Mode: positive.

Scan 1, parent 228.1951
41.038:10[C3H5+] 55.053:10[C4H7+] 58.066:19[C3H8N+] 70.078:23
81.070:62[C6H9+] 83.085:28[C6H11+] 85.088:10 93.069:36
95.085:100[C7H11+] 97.065:11[C6H9O+] 97.100:38[C7H13+] 105.066:11
109.102:89[C8H13+] 123.115:14 131.085:12 149.133:13[C11H17+ loss of C2H9NO2]
165.128:48[C11H17O+ loss of C2H9NO] 174.122:22
Interpretation: Ion formula C13H26NO2+; adduct and structure open. (p = 1.00). RT = 19.8 min

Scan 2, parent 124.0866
42.034:100[C2H4N+ loss of C4H6N2] 43.018:19 79.053:9 81.071:11
83.060:47[C4H7N2+ loss of C2H3N] 84.044:7 89.039:28 106.063:12
107.060:18[C6H7N2+ loss of NH3] 124.086:98[precursor]
Interpretation: Ion formula C6H10N3+; adduct and structure open. (p = 1.00). RT = 20.3 min

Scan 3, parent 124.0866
42.034:39[C2H4N+ loss of C4H6N2] 43.030:15 56.051:15 78.032:2
83.061:64[C4H7N2+ loss of C2H3N] 106.062:19 107.060:13[C6H7N2+ loss of NH3] 107.073:22
108.083:4 124.086:100[precursor]
Interpretation: Ion formula C6H10N3+; adduct and structure open. (p = 1.00). RT = 20.3 min

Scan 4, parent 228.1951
41.039:11[C3H5+] 43.054:8[C3H7+] 55.054:70[C4H7+] 57.069:7[C4H9+]
67.054:61[C5H7+] 68.061:6 73.039:15 79.053:7
83.086:100[C6H11+] 95.085:98[C7H11+] 109.065:7[C7H9O+] 109.101:26[C8H13+]
117.070:15[C9H9+] 132.089:7 134.111:7 147.120:24
175.147:6[C13H19+ loss of 2 H2O + NH3] 210.184:18[C13H24NO+ loss of H2O]
Interpretation: Ion formula C13H26NO2+; adduct and structure open. (p = 1.00). RT = 20.4 min

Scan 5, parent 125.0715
41.039:30[C3H5+ loss of C3H4N2O] 42.034:95[C2H4N+ loss of C4H5NO] 42.942:7 43.019:32
44.014:12 53.039:14[C4H5+ loss of C2H4N2O] 55.018:18[C3H3O+ loss of C3H6N2] 66.032:9
67.015:9 78.041:3 79.052:24 84.045:100[C4H6NO+ loss of C2H3N]
91.053:25 97.064:28 107.066:22 125.070:58[precursor]
Interpretation: Ion formula C6H9N2O+; adduct and structure open. (p = 0.91). RT = 20.4 min

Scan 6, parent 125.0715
42.034:47[C2H4N+ loss of C4H5NO] 43.019:28[C2H3O+ loss of C4H6N2] 43.037:31 56.049:11[C3H6N+ loss of C3H3NO]
66.034:29[C4H4N+ loss of C2H5NO] 67.037:7 77.037:5 83.060:21[C4H7N2+ loss of C2H2O]
83.968:5 84.045:100[C4H6NO+ loss of C2H3N] 97.062:6 107.059:18
108.063:7 109.074:5 125.068:28
Interpretation: Ion formula C6H9N2O+; adduct and structure open. (p = 0.92). RT = 20.4 min

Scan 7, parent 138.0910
41.040:4 42.034:10[C2H4N+ loss of C6H8O] 43.018:4[C2H3O+ loss of C6H9N] 67.052:3
69.069:3[C5H9+ loss of C3H3NO] 77.039:11[C6H5+ loss of C2H7NO] 79.053:10[C6H7+ loss of C2H5NO] 81.068:8
93.070:9[C7H9+ loss of CH3NO] 94.064:8[C6H8N+ loss of C2H4O] 95.049:3[C6H7O+ loss of C2H5N] 106.066:6[C7H8N+ loss of CH4O]
110.094:3 120.080:13[C8H10N+ loss of H2O] 121.088:68[C8H11N+•] 138.090:100[precursor]
Interpretation: Ion C8H12NO+, likely [M+H]+ of C8H11NO; structure open. (p = 0.71). RT = 20.4 min.
Structure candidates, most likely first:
2,4,6-Trimethylpyridine 1-oxide, Cc1cc(C)[n+]([O-])c(C)c1 as [M+H]+ 0.12
1-hydroxy-2,4,5-trimethylpyridin-1-ium, Cc1cc(C)[n+](O)cc1C as [M]+ 0.12
1-hydroxy-2,3,6-trimethylpyridin-1-ium, Cc1ccc(C)[n+](O)c1C as [M]+ 0.09
1-hydroxy-2,3,4-trimethylpyridin-1-ium, Cc1cc[n+](O)c(C)c1C as [M]+ 0.07
2,3,5-trimethyl-1-oxidopyridin-1-ium, Cc1cc(C)c(C)[n+]([O-])c1 as [M+H]+ 0.04
not listed 0.56

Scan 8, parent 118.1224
44.050:100[C2H6N+ loss of C4H10O] 45.034:37[C2H5O+ loss of C4H11N] 46.065:10[C2H8N+ loss of C4H8O] 58.065:94[C3H8N+ loss of C3H8O]
59.073:75 72.081:64[C4H10N+ loss of C2H6O] 74.096:32[C4H12N+ loss of C2H4O] 100.112:51[C6H14N+ loss of H2O]
118.122:32[precursor]
Interpretation: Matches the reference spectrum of N,N-Diethylethanolamine. Formula C6H15NO, ion [M+H]+, structure CCN(CC)CCO. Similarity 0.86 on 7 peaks. RT = 20.5 min

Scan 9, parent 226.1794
55.055:100[C4H7+] 67.053:60 79.054:34[C6H7+] 81.069:97[C6H9+]
83.084:65 85.066:25[C5H9O+] 86.060:35[C4H8NO+] 95.086:80[C7H11+]
97.101:16[C7H13+] 99.044:36[C5H7O2+] 114.127:30[C7H16N+] 121.098:13
131.086:94[C10H11+ loss of C3H13NO2] 153.054:52 163.147:23[C12H19+ loss of CH5NO2] 173.053:13
180.174:25[C12H22N+ loss of CH2O2] 184.220:10
Interpretation: Ion formula C13H24NO2+; adduct and structure open. (p = 0.96). RT = 20.6 min

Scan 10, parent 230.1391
42.035:14[C2H4N+] 57.069:7[C4H9+] 66.034:11[C4H4N+] 82.065:9[C5H8N+]
107.060:17[C6H7N2+] 124.086:54[C6H10N3+] 148.085:8 149.083:6[C7H9N4+ loss of C5H7N]
172.082:5 189.024:2 189.116:6 213.113:9[C12H13N4+ loss of NH3]
230.140:100[precursor]
Interpretation: Ion formula C12H16N5+; adduct and structure open. (p = 0.94). RT = 20.6 min

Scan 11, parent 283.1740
43.019:15[C2H3O+] 45.034:100[C2H5O+] 70.073:6 83.083:5
89.060:80[C4H9O2+] 121.095:6 123.043:5[C7H7O2+] 133.084:13
169.047:4 177.087:25 225.137:6
Interpretation: Hexaethylene glycol, OCCOCCOCCOCCOCCOCCO or a close isomer (C12H26O7, [M+H]+). Class: Organooxygen compounds. (p = 0.94). RT = 20.7 min.
Structure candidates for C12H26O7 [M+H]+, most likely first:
Hexaethylene glycol, OCCOCCOCCOCCOCCOCCO 0.47
not listed 0.53

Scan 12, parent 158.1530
41.039:52[C3H5+] 43.016:6 46.029:83[CH4NO+] 57.067:27
69.068:6 72.080:4[C4H10N+ loss of C5H10O] 102.091:100[C5H12NO+ loss of C4H8] 102.125:3
158.151:33
Interpretation: Ion C9H20NO+, likely [M+H]+ of C9H19NO; structure open. Class: Carboxylic acids and derivatives. (p = 0.98). RT = 20.8 min

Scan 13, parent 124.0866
42.034:51[C2H4N+ loss of C4H6N2] 43.017:2 66.034:11[C4H4N+ loss of C2H6N2] 67.053:2
79.055:19 80.058:3 83.061:64[C4H7N2+ loss of C2H3N] 96.040:5
107.058:13 124.087:100[precursor]
Interpretation: Ion formula C6H10N3+; adduct and structure open. (p = 1.00). RT = 20.8 min

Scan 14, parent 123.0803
43.018:74[C2H3O+ loss of C6H8] 55.017:19[C3H3O+ loss of C5H8] 55.053:23 65.039:24[C5H5+ loss of C3H6O]
67.055:100[C5H7+ loss of C3H4O] 77.040:30 79.053:8 81.070:23[C6H9+ loss of C2H2O]
93.070:39[C7H9+ loss of CH2O] 94.080:12 95.050:10 95.087:17
96.047:7 103.052:30 123.080:64[precursor]
Interpretation: Ion formula C8H11O+; adduct and structure open. (p = 0.90). RT = 20.8 min.
Structure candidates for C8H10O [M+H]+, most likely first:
tetracyclo[5.1.0.01,3.04,6]octan-5-ol, OC1C2C1C1CC13CC23 0.04
1-methyl-3-oxatricyclo[3.2.1.02,4]oct-2(4)-ene, CC12CCC(C1)C1=C2O1 0.03
2,3-dimethylidenehex-4-enal, C=C(C=O)C(=C)C=CC 0.03
not listed 0.90

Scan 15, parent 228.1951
51.022:7[C4H3+] 55.054:47[C4H7+] 65.040:17 67.053:33
69.070:26[C5H9+] 81.070:75[C6H9+] 82.071:4 83.084:20[C6H11+]
92.055:5 93.058:3 95.086:100[C7H11+] 109.101:41[C8H13+]
111.081:19[C7H11O+] 121.096:11 123.117:19[C9H15+] 151.145:4
175.148:27[C13H19+ loss of 2 H2O + NH3] 182.062:16
Interpretation: Ion formula C13H26NO2+; adduct and structure open. (p = 1.00). RT = 20.9 min

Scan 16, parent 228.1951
43.054:21[C3H7+] 55.055:100[C4H7+] 67.055:54[C5H7+] 71.085:13[C5H11+]
79.053:16[C6H7+] 81.070:44[C6H9+] 83.084:23 93.068:11
94.072:24 95.085:73[C7H11+] 97.100:29 99.078:19
105.067:13 107.085:22[C8H11+] 109.101:19[C8H13+] 123.079:23
123.116:27[C9H15+] 213.033:19
Interpretation: Ion formula C13H26NO2+; adduct and structure open. (p = 0.98). RT = 20.9 min

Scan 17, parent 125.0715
41.038:17[C3H5+ loss of C3H4N2O] 42.034:59[C2H4N+ loss of C4H5NO] 43.028:8 43.055:9[C3H7+ loss of C3H2N2O]
53.039:7[C4H5+ loss of C2H4N2O] 66.034:9[C4H4N+ loss of C2H5NO] 67.054:3 68.014:9[C3H2NO+ loss of C3H7N]
69.070:3 77.038:13 79.052:12 80.048:5
84.045:100[C4H6NO+ loss of C2H3N] 107.064:18 108.080:11 125.070:26[precursor]
Interpretation: Ion formula C6H9N2O+; adduct and structure open. (p = 0.92). RT = 21.0 min

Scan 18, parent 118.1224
43.018:4 44.050:100[C2H6N+ loss of C4H10O] 45.034:23[C2H5O+ loss of C4H11N] 46.066:6[C2H8N+ loss of C4H8O]
58.065:74[C3H8N+ loss of C3H8O] 59.073:92 70.063:4 72.081:40[C4H10N+ loss of C2H6O]
74.060:4 74.096:25[C4H12N+ loss of C2H4O] 91.055:6 100.111:29[C6H14N+ loss of H2O]
118.123:22[precursor]
Interpretation: [M+H]+ of C6H15NO. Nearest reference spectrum N,N-Diethylethanolamine, CCN(CC)CCO; the fit is partial, so an isomer is as likely. Belongs to Organic nitrogen compounds > Organonitrogen compounds. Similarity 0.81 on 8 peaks. RT = 21.0 min

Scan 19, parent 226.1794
43.018:22[C2H3O+] 44.050:24[C2H6N+] 55.018:19[C3H3O+] 55.053:17[C4H7+]
57.072:20 67.054:100[C5H7+] 69.070:83[C5H9+] 81.069:36[C6H9+]
83.084:42 93.071:48 95.052:13 95.084:32
107.086:65[C8H11+] 109.100:12[C8H13+] 111.080:11[C7H11O+] 114.089:11
121.101:25[C9H13+] 131.084:18[C10H11+ loss of C3H13NO2]
Interpretation: Ion formula C13H24NO2+; adduct and structure open. (p = 1.00). RT = 21.1 min

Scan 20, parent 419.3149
43.055:11[C3H7+] 45.044:11 57.036:3 57.070:31[C4H9+]
59.061:6 71.086:100[C5H11+] 72.087:5 85.101:51[C6H13+]
149.024:46[C8H5O3+] 177.093:4 211.162:5 213.104:4
217.115:3 246.154:4 284.053:6 345.145:5
377.205:4 419.320:5
Interpretation: Ion C26H43O4+, likely [M+H]+ of C26H42O4; structure open. (p = 0.95). RT = 21.1 min.
Structure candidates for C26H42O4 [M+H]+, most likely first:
Diisononyl phthalate, CC(C)CCCCCCOC(=O)c1ccccc1C(=O)OCCCCCCC(C)C 0.30
Bis(3,5,5-trimethylhexyl) phthalate, CC(CCOC(=O)c1ccccc1C(=O)OCCC(C)CC(C)(C)C)CC(C)(C)C 0.08
not listed 0.62

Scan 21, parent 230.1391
42.034:7[C2H4N+] 44.050:11[C2H6N+] 62.057:3 66.034:6[C4H4N+]
82.066:12[C5H8N+] 107.061:5[C6H7N2+] 124.086:23[C6H10N3+] 148.085:10
149.080:8 172.090:2 189.110:9 202.216:3
212.239:1 230.138:100[precursor]
Interpretation: Ion formula C12H16N5+; adduct and structure open. Class: Diazines. (p = 0.94). RT = 21.2 min

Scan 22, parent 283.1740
43.018:9[C2H3O+] 45.034:100[C2H5O+] 57.034:5[C3H5O+] 75.044:4[C3H7O2+]
83.084:4 89.060:61[C4H9O2+] 105.070:6[C8H9+] 111.041:6
121.052:5 133.085:15[C6H13O3+] 135.112:6 163.111:7[C11H15O+]
177.085:17 193.033:5 210.088:7 233.083:6
266.112:4
Interpretation: Hexaethylene glycol, OCCOCCOCCOCCOCCOCCO or a close isomer (C12H26O7, [M+H]+). Class: Organooxygen compounds. (p = 0.92). RT = 21.3 min.
Structure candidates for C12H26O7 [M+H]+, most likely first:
Hexaethylene glycol, OCCOCCOCCOCCOCCOCCO 0.46
not listed 0.54

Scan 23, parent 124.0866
42.034:100[C2H4N+ loss of C4H6N2] 66.034:4[C4H4N+ loss of C2H6N2] 67.053:8 79.053:11
83.060:45[C4H7N2+ loss of C2H3N] 107.069:4 124.087:64[precursor]
Interpretation: Ion formula C6H10N3+; adduct and structure open. (p = 0.98). RT = 21.4 min

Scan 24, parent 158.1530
41.039:22[C3H5+] 46.029:100[CH4NO+] 46.055:4 55.054:16[C4H7+]
57.070:50[C4H9+] 57.934:15 72.045:18[C3H6NO+ loss of C6H14] 102.092:43
143.085:18
Interpretation: Ion C9H20NO+, likely [M+H]+ of C9H19NO; structure open. Class: Carboxylic acids and derivatives. (p = 0.96). RT = 21.4 min

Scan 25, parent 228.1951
55.019:19[C3H3O+] 55.054:100[C4H7+] 67.053:37[C5H7+] 81.070:59[C6H9+]
83.086:36[C6H11+] 84.088:11 94.075:28 95.085:78[C7H11+]
97.102:20 108.045:13 109.102:84[C8H13+] 110.101:21
113.097:28 125.092:12 128.061:11 130.087:20[C6H12NO2+ loss of C7H14]
175.150:14 189.021:11
Interpretation: Ion formula C13H26NO2+; adduct and structure open. (p = 1.00). RT = 21.5 min

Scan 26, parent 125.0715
42.034:100[C2H4N+ loss of C4H5NO] 43.018:29[C2H3O+ loss of C4H6N2] 44.013:10[CH2NO+ loss of C5H7N] 55.054:10[C4H7+ loss of C2H2N2O]
67.016:6 70.065:7[C4H8N+ loss of C2HNO] 77.039:20 82.066:11[C5H8N+ loss of HNCO]
84.044:81[C4H6NO+ loss of C2H3N] 91.053:6 97.042:13 107.059:11
125.072:25
Interpretation: Ion formula C6H9N2O+; adduct and structure open. (p = 0.91). RT = 21.5 min

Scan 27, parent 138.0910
41.038:5[C3H5+ loss of C5H7NO] 79.054:18[C6H7+ loss of C2H5NO] 95.073:12 96.079:6
108.080:3[C7H10N+ loss of CH2O] 110.097:2 120.080:5[C8H10N+ loss of H2O] 121.088:65[C8H11N+•]
138.091:100[precursor]
Interpretation: Ion C8H12NO+, likely [M+H]+ of C8H11NO; structure open. (p = 0.73). RT = 21.5 min.
Structure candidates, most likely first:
2,4,6-Trimethylpyridine 1-oxide, Cc1cc(C)[n+]([O-])c(C)c1 as [M+H]+ 0.13
1-hydroxy-2,4,5-trimethylpyridin-1-ium, Cc1cc(C)[n+](O)cc1C as [M]+ 0.13
1-hydroxy-2,3,6-trimethylpyridin-1-ium, Cc1ccc(C)[n+](O)c1C as [M]+ 0.09
1-hydroxy-2,3,4-trimethylpyridin-1-ium, Cc1cc[n+](O)c(C)c1C as [M]+ 0.07
2,3,5-trimethyl-1-oxidopyridin-1-ium, Cc1cc(C)c(C)[n+]([O-])c1 as [M+H]+ 0.04
not listed 0.54

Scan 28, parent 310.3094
55.054:19[C4H7+] 69.070:57[C5H9+] 71.085:33[C5H11+] 72.044:17[C3H6NO+]
83.085:50[C6H11+] 95.085:38[C7H11+] 97.066:23[C6H9O+] 97.101:100[C7H13+]
98.094:20 100.076:40[C5H10NO+] 107.084:16 109.098:17
111.079:37[C7H11O+] 114.091:51[C6H12NO+] 121.102:26[C9H13+] 125.095:23[C8H13O+]
135.117:16[C10H15+] 310.311:37[precursor]
Interpretation: Ion C20H40NO+, likely [M+H]+ of C20H39NO; structure open. (p = 0.85). RT = 21.6 min

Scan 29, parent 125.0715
42.035:64[C2H4N+ loss of C4H5NO] 55.053:4 58.064:6[C3H8N+ loss of C3HNO] 66.034:7[C4H4N+ loss of C2H5NO]
67.054:10[C5H7+ loss of CH2N2O] 84.045:100[C4H6NO+ loss of C2H3N] 107.060:17[C6H7N2+ loss of H2O] 125.069:11
Interpretation: Ion formula C6H9N2O+; adduct and structure open. (p = 0.91). RT = 21.6 min

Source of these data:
Sample origin: Homo sapiens
Acquired on: 6545 Q-TOF LC/MS
Study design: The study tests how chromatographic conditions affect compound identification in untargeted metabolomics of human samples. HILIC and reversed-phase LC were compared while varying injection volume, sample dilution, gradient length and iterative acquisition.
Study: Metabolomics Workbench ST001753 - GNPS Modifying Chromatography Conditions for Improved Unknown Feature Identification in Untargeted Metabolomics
